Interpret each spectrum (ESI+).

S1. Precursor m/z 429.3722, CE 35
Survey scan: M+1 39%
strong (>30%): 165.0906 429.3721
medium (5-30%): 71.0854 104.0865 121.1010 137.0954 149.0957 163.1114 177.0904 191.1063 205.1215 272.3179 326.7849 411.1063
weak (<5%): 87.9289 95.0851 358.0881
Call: Composition C29H49O2+; not identified further. Likely class: Prenol lipids. Possibly formed in the source. Elutes at 827 s.
Assigned peaks: 71.0854: C5H11+; 95.0851: C7H11+; 121.1010: C9H13+; 137.0954: C9H13O+; 149.0957: C10H13O+; 163.1114: C11H15O+; 165.0906: C10H13O2+; 177.0904: C11H13O2+; 191.1063: C12H15O2+; 205.1215: C13H17O2+; 429.3721: C29H49O2+ (precursor)

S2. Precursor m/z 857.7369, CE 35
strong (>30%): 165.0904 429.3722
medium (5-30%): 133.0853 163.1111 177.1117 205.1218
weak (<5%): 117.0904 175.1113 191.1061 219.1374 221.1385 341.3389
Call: Composition C58H97O4+; not identified further. Likely class: Prenol lipids. This ion alone may not settle the call. Elutes at 825 s.
Assigned peaks: 163.1111: C11H15O+; 165.0904: C10H13O2+; 191.1061: C12H15O2+; 205.1218: C13H17O2+; 429.3722: C29H49O2+

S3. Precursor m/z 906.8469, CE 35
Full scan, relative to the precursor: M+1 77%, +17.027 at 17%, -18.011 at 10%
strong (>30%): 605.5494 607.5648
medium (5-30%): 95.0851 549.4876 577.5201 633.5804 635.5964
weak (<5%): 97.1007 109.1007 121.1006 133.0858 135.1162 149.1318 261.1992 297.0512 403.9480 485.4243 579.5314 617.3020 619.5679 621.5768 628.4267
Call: Level 3: TG 54:1 | C57H108O6 | [M+NH4]+. Elutes at 836 s.
Assigned peaks: 95.0851: C7H11+; 97.1007: C7H13+; 549.4876: C35H65O4+; 605.5494: C39H73O4+; 607.5648: C39H75O4+; 633.5804: C41H77O4+; 635.5964: C41H79O4+

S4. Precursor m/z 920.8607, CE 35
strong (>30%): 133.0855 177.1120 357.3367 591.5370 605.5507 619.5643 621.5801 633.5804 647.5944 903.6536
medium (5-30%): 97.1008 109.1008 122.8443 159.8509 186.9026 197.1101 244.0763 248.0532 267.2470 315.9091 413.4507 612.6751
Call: Ion C58H114NO6+, likely [M+NH4]+ of C58H110O6; structure open. Likely class: Glycerolipids. Elutes at 833 s.
Assigned peaks: 97.1008: C7H13+; 109.1008: C8H13+; 357.3367: C22H45O3+; 605.5507: C39H73O4+; 619.5643: C40H75O4+; 621.5801: C40H77O4+; 633.5804: C41H77O4+; 647.5944: C42H79O4+

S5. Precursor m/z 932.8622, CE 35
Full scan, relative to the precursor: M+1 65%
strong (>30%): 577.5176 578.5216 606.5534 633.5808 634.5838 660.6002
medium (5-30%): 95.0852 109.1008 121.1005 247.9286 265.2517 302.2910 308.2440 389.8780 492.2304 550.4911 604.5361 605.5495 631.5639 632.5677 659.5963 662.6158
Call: [M+NH4]+ of TG 56:2, C59H110O6 (rule-based lipid annotation). Sum composition; the individual chains are not resolved. Elutes at 827 s.
Assigned peaks: 95.0852: C7H11+; 109.1008: C8H13+; 121.1005: C9H13+; 265.2517: C18H33O+; 577.5176: C37H69O4+; 605.5495: C39H73O4+; 631.5639: C41H75O4+; 633.5808: C41H77O4+; 659.5963: C43H79O4+

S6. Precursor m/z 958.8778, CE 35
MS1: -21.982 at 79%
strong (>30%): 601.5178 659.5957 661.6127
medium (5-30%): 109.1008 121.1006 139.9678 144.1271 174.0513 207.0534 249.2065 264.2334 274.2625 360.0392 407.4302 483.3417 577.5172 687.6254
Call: triacylglycerol; TG 58:3; C61H112O6; [M+NH4]+. Elutes at 835 s.
Assigned peaks: 109.1008: C8H13+; 121.1006: C9H13+; 577.5172: C37H69O4+; 601.5178: C39H69O4+; 659.5957: C43H79O4+; 661.6127: C43H81O4+; 687.6254: C45H83O4+

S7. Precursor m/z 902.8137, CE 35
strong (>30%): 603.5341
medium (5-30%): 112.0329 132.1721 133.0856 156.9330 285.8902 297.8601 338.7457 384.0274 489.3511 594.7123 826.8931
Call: Ion formula probably C57H108NO6+. Elutes at 829 s.
Assigned peaks: 603.5341: C39H71O4+

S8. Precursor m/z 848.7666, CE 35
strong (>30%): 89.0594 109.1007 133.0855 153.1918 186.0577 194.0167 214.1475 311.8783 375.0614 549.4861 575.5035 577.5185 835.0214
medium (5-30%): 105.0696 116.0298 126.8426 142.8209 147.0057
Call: Lipid: TG 50:2 (C53H98O6, [M+NH4]+). Only the total of carbons and double bonds is known. Elutes at 829 s.
Assigned peaks: 105.0696: C8H9+; 109.1007: C8H13+; 549.4861: C35H65O4+; 575.5035: C37H67O4+; 577.5185: C37H69O4+

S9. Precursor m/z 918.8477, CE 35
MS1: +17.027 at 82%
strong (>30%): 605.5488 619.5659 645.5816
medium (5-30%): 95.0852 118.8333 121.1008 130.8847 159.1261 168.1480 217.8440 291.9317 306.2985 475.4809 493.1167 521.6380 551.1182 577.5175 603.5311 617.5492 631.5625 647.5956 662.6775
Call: Composition C58H112NO6+; not identified further. Likely class: Glycerolipids. Elutes at 826 s.
Assigned peaks: 95.0852: C7H11+; 121.1008: C9H13+; 577.5175: C37H69O4+; 603.5311: C39H71O4+; 605.5488: C39H73O4+; 617.5492: C40H73O4+; 619.5659: C40H75O4+; 631.5625: C41H75O4+; 645.5816: C42H77O4+; 647.5956: C42H79O4+; 662.6775: C44H88NO2+

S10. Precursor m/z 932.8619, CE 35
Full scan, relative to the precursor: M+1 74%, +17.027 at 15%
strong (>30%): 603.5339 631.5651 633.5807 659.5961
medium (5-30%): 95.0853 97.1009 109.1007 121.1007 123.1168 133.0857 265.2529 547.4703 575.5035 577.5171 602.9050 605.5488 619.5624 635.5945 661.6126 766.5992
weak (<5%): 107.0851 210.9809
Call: Lipid: TG 56:2 (C59H110O6, [M+NH4]+). Elutes at 834 s.
Assigned peaks: 95.0853: C7H11+; 97.1009: C7H13+; 107.0851: C8H11+; 109.1007: C8H13+; 121.1007: C9H13+; 123.1168: C9H15+; 265.2529: C18H33O+; 547.4703: C35H63O4+; 575.5035: C37H67O4+; 577.5171: C37H69O4+; 603.5339: C39H71O4+; 605.5488: C39H73O4+; 619.5624: C40H75O4+; 631.5651: C41H75O4+; 633.5807: C41H77O4+; 635.5945: C41H79O4+; 659.5961: C43H79O4+; 661.6126: C43H81O4+

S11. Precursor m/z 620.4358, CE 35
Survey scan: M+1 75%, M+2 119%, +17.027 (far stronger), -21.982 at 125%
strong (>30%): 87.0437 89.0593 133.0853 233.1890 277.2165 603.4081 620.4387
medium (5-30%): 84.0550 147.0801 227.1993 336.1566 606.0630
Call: Ion C32H62NO10+, likely [M+NH4]+ of C32H58O10; structure open. Elutes at 828 s.
Ranked candidates for C32H58O10 [M+NH4]+: 0.29 Igepal CA, CC(C)(C)CC(C)(C)c1ccc(OCCOCCOCCOCCOCCOCCOCCOCCOCCO)cc1; 0.17 CCCCCCCCc1ccc(OCCOCCOCCOCCOCCOCCOCCOCCOCCO)cc1; 0.03 CCCCCCCCc1ccccc1OCCOCCOCCOCCOCCOCCOCCOCCOCCO; 0.51 none of these
Assigned peaks: 87.0437: C4H7O2+; 89.0593: C4H9O2+; 147.0801: C10H11O+; 227.1993: C14H27O2+; 233.1890: C16H25O+; 277.2165: C18H29O2+; 336.1566: C18H24O6+•; 603.4081: C32H59O10+ (loss of NH3); 620.4387: C32H62NO10+ (precursor)

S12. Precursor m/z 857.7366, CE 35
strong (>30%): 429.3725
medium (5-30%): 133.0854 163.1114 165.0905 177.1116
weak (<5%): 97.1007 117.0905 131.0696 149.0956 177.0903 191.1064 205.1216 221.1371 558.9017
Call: Composition C58H97O4+; not identified further. Likely class: Prenol lipids. This ion alone may not settle the call. Elutes at 837 s.
Assigned peaks: 163.1114: C11H15O+; 165.0905: C10H13O2+; 205.1216: C13H17O2+; 429.3725: C29H49O2+

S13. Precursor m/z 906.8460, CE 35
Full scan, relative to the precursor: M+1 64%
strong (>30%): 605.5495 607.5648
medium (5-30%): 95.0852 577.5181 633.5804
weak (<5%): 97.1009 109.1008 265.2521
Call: triacylglycerol; TG 54:1; C57H108O6; [M+NH4]+. Only the total of carbons and double bonds is known. Elutes at 833 s.
Assigned peaks: 95.0852: C7H11+; 577.5181: C37H69O4+; 605.5495: C39H73O4+; 607.5648: C39H75O4+; 633.5804: C41H77O4+

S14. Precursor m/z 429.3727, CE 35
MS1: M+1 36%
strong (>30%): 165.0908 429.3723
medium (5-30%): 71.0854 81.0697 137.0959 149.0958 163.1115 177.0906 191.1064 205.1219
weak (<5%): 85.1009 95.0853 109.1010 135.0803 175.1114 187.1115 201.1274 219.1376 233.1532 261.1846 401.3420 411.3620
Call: Composition C29H49O2+; not identified further. Likely class: Prenol lipids. Elutes at 830 s.
Assigned peaks: 71.0854: C5H11+; 81.0697: C6H9+; 137.0959: C9H13O+; 149.0958: C10H13O+; 163.1115: C11H15O+; 165.0908: C10H13O2+; 177.0906: C11H13O2+; 191.1064: C12H15O2+; 205.1219: C13H17O2+; 219.1376: C14H19O2+; 429.3723: C29H49O2+ (precursor)

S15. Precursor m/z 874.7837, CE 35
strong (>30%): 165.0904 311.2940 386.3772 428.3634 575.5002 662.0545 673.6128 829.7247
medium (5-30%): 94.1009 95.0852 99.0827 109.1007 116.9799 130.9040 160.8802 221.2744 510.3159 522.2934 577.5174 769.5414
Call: Composition C55H104NO6+; not identified further. Likely class: Glycerolipids. Elutes at 829 s.
Assigned peaks: 95.0852: C7H11+; 109.1007: C8H13+; 165.0904: C10H13O2+; 311.2940: C20H39O2+; 386.3772: C27H48N+; 428.3634: C29H48O2+•; 575.5002: C37H67O4+; 577.5174: C37H69O4+; 673.6128: C44H81O4+; 829.7247: C53H97O6+ (loss of C2H7N)

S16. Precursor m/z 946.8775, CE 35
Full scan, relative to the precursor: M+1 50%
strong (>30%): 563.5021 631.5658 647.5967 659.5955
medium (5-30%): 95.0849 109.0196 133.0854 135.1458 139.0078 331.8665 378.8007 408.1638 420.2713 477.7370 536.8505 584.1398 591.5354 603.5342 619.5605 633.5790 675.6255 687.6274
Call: Lipid: TG 57:2 (C60H112O6, [M+NH4]+). Elutes at 835 s.
Assigned peaks: 95.0849: C7H11+; 563.5021: C36H67O4+; 603.5342: C39H71O4+; 631.5658: C41H75O4+; 633.5790: C41H77O4+; 647.5967: C42H79O4+; 659.5955: C43H79O4+; 675.6255: C44H83O4+; 687.6274: C45H83O4+

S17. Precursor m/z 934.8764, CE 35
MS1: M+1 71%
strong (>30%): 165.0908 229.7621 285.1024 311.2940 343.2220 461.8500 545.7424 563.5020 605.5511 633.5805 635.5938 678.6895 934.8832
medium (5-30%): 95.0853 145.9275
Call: triacylglycerol; TG 56:1; C59H112O6; [M+NH4]+. Elutes at 837 s.
Assigned peaks: 95.0853: C7H11+; 165.0908: C10H13O2+; 311.2940: C20H39O2+; 563.5020: C36H67O4+; 633.5805: C41H77O4+; 635.5938: C41H79O4+; 934.8832: C59H116NO6+ (precursor)

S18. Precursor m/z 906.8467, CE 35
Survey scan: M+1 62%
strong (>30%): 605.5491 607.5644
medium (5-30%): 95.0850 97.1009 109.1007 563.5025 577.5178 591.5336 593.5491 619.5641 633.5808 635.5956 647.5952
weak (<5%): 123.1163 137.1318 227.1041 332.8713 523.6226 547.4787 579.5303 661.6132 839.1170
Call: Level 3: TG 54:1 | C57H108O6 | [M+NH4]+. Only the total of carbons and double bonds is known. Elutes at 826 s.
Assigned peaks: 95.0850: C7H11+; 97.1009: C7H13+; 109.1007: C8H13+; 563.5025: C36H67O4+; 577.5178: C37H69O4+; 591.5336: C38H71O4+; 593.5491: C38H73O4+; 605.5491: C39H73O4+; 607.5644: C39H75O4+; 619.5641: C40H75O4+; 633.5808: C41H77O4+; 635.5956: C41H79O4+; 647.5952: C42H79O4+

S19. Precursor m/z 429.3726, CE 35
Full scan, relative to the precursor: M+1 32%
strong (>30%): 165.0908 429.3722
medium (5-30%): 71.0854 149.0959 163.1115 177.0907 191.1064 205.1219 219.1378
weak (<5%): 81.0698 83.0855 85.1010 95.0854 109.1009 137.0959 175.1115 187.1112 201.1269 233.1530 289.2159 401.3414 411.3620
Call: Composition C29H49O2+; not identified further. Likely class: Prenol lipids. Elutes at 834 s.
Assigned peaks: 71.0854: C5H11+; 95.0854: C7H11+; 137.0959: C9H13O+; 149.0959: C10H13O+; 163.1115: C11H15O+; 165.0908: C10H13O2+; 177.0907: C11H13O2+; 191.1064: C12H15O2+; 205.1219: C13H17O2+; 219.1378: C14H19O2+; 429.3722: C29H49O2+ (precursor)

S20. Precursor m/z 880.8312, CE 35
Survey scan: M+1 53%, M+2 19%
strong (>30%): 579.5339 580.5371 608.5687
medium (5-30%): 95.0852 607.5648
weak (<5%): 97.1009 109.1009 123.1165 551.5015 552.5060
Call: triacylglycerol; TG 52:0; C55H106O6; [M+NH4]+. Sum composition; the individual chains are not resolved. Elutes at 833 s.
Assigned peaks: 95.0852: C7H11+; 579.5339: C37H71O4+; 607.5648: C39H75O4+

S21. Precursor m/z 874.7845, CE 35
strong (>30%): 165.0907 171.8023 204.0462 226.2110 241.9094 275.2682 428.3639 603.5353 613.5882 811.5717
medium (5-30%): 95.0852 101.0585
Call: Ion formula probably C55H104NO6+. Elutes at 826 s.
Assigned peaks: 95.0852: C7H11+; 101.0585: C5H9O2+; 165.0907: C10H13O2+; 428.3639: C29H48O2+•; 603.5353: C39H71O4+; 613.5882: C42H77O2+

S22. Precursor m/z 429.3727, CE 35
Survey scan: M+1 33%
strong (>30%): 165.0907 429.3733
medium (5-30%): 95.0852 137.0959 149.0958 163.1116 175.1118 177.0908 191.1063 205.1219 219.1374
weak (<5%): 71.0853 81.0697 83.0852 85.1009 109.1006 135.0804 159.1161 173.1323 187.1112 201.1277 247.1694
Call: Composition C29H49O2+; not identified further. Likely class: Prenol lipids. Elutes at 837 s.
Assigned peaks: 71.0853: C5H11+; 95.0852: C7H11+; 137.0959: C9H13O+; 149.0958: C10H13O+; 163.1116: C11H15O+; 165.0907: C10H13O2+; 175.1118: C12H15O+; 177.0908: C11H13O2+; 191.1063: C12H15O2+; 205.1219: C13H17O2+; 219.1374: C14H19O2+; 429.3733: C29H49O2+ (precursor)

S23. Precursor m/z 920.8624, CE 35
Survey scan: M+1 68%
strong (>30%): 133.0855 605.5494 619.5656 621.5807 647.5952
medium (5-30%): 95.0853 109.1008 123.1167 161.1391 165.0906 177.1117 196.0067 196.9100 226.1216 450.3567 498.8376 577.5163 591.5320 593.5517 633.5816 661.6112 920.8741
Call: triacylglycerol; TG 55:1; C58H110O6; [M+NH4]+. Only the total of carbons and double bonds is known. Elutes at 836 s.
Assigned peaks: 95.0853: C7H11+; 109.1008: C8H13+; 123.1167: C9H15+; 165.0906: C10H13O2+; 226.1216: C15H16NO+; 450.3567: C27H48NO4+; 577.5163: C37H69O4+; 591.5320: C38H71O4+; 605.5494: C39H73O4+; 619.5656: C40H75O4+; 621.5807: C40H77O4+; 633.5816: C41H77O4+; 647.5952: C42H79O4+; 661.6112: C43H81O4+

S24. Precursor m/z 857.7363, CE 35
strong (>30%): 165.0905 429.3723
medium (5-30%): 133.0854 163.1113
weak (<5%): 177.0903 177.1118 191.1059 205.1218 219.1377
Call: Composition C58H97O4+; not identified further. Likely class: Prenol lipids. This ion alone may not settle the call. Elutes at 834 s.
Assigned peaks: 163.1113: C11H15O+; 165.0905: C10H13O2+; 205.1218: C13H17O2+; 429.3723: C29H49O2+

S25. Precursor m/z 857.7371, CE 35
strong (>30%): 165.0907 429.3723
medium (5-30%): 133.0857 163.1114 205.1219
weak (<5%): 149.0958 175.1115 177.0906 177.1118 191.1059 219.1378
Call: Composition C58H97O4+; not identified further. Likely class: Prenol lipids. This ion alone may not settle the call. Elutes at 831 s.
Assigned peaks: 163.1114: C11H15O+; 165.0907: C10H13O2+; 177.0906: C11H13O2+; 205.1219: C13H17O2+; 429.3723: C29H49O2+

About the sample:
Source: Homo sapiens
Acquired on: Obitrap ID-X Tribrid
Study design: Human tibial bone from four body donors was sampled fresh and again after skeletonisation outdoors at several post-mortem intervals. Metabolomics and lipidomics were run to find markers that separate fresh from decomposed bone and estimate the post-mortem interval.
Sample metadata: method: reversed-phase C18, positive ESI, lipidomics; material: tibial bone; time: 219 days post-mortem; clinical group: deceased body donor; decomposition stage: Skeletonised
Dataset: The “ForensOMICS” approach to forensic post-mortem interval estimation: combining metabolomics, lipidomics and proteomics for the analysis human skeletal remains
